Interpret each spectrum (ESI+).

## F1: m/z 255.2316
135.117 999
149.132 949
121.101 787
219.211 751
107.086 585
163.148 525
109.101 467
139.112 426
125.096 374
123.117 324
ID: Fragments: 139.112 C9H15O+, 135.117 C10H15+, 109.101 C8H13+, 107.086 C8H11+. [M+H]+ of C16H30O2. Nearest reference: FA 16:1; the fit is partial. (fatty acid). RT = 400 s

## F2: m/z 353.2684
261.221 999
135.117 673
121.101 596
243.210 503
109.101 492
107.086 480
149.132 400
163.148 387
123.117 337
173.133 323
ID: Peaks explained: 261.221 C18H29O+, 135.117 C10H15+. C21H36O4, [M+H]+: MG 18:3 or an isomer (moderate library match). Class: monoacylglycerol. RT = 405 s

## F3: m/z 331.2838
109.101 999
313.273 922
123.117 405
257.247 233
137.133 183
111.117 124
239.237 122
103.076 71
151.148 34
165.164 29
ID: The precursor loses H2O (water) to 313.273, C3H6O2 (methyl acetate or propionic acid) to 257.247. Level 3: C19H38O4 | [M+H]+ | MG 16:0 or isomer. Compound class: monoacylglycerol. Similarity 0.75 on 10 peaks. RT = 391 s

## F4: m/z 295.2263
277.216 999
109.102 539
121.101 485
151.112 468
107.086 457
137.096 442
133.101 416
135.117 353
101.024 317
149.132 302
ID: Losses: H2O (water) to 277.216. Tentative: FA 18:3;O (C18H30O3, [M+H]+). Only the carbons, unsaturation and extra oxygens of the chain are known. Belongs to fatty acid. RT = 388 s

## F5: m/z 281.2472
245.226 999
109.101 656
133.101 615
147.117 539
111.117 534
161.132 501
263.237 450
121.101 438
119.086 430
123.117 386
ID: Neutral losses: H2O (water) to 263.237, H4O2 (two waters) to 245.226. [M+H]+ of C18H32O2. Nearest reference: FA 18:2; the fit is partial. Class: fatty acid. RT = 397 s

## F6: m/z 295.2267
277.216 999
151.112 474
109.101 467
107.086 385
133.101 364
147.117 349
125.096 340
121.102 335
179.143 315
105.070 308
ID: Main product ions: 277.216 C18H29O2+, 151.112 C10H15O+, 109.101 C8H13+, 107.086 C8H11+. C18H30O3, [M+H]+: FA 18:3;O or an isomer (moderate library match). Class: fatty acid. RT = 394 s

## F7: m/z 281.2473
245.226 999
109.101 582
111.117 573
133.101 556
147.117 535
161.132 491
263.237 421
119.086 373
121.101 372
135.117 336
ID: Neutral losses: H4O2 (two waters) to 245.226. Level 3: C18H32O2 | [M+H]+ | FA 18:2 or isomer. Double-bond position and branching are not determined. Class: fatty acid. RT = 403 s

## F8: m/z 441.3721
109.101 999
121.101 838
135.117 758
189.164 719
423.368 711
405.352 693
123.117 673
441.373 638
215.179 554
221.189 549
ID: The precursor loses H4O2 (two waters) to 405.352. Formula C30H48O2, ion [M+H]+. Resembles 22-Hydoxy-2-hopen-1-one (CC(C)(O)C1CCC2(C)C1CCC1(C)C2CCC2C3(C)C(=O)C=CC(C)(C)C3CCC21C) but not peak for peak; possibly an isomer. RT = 411 s

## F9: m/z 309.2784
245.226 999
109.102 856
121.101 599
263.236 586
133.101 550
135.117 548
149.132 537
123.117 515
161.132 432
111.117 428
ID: Peaks explained: 245.226 C18H29+, 109.102 C8H13+. Tentative: FA 18:2 ethyl ester (C20H36O2, [M+H]+). Compound class: fatty acid ester. RT = 392 s

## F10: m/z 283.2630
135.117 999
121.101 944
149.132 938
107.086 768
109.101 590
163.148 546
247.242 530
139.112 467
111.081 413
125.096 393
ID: Main product ions: 149.132 C11H17+, 135.117 C10H15+, 109.101 C8H13+, 107.086 C8H11+. C18H34O2, [M+H]+: FA 18:1 or an isomer (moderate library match). Class: fatty acid. RT = 371 s

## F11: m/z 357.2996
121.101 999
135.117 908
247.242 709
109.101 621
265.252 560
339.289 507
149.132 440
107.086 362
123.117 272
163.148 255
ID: Level 3: C21H40O4 | [M+H]+ | MG 18:1 or isomer. Belongs to monoacylglycerol. RT = 394 s

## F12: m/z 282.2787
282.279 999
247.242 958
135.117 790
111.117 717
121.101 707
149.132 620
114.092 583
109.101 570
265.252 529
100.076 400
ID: Main product ions: 247.242 C18H31+, 149.132 C11H17+, 135.117 C10H15+, 114.092 C6H12NO+, 111.117 C8H15+, 109.101 C8H13+. Level 3: C18H35NO | [M+H]+ | FA 18:1 amide or isomer. (fatty acid amide). RT = 391 s

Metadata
Organisms in the study include: Homo sapiens, Felis catus
Acquired on: qExactive
Study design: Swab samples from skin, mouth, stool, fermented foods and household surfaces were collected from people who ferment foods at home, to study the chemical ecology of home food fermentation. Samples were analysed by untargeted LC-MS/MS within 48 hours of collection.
Extract: 70% methanol swab extract
Method: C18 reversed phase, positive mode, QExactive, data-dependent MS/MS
Title: Fermentation Festival Samples GNPS
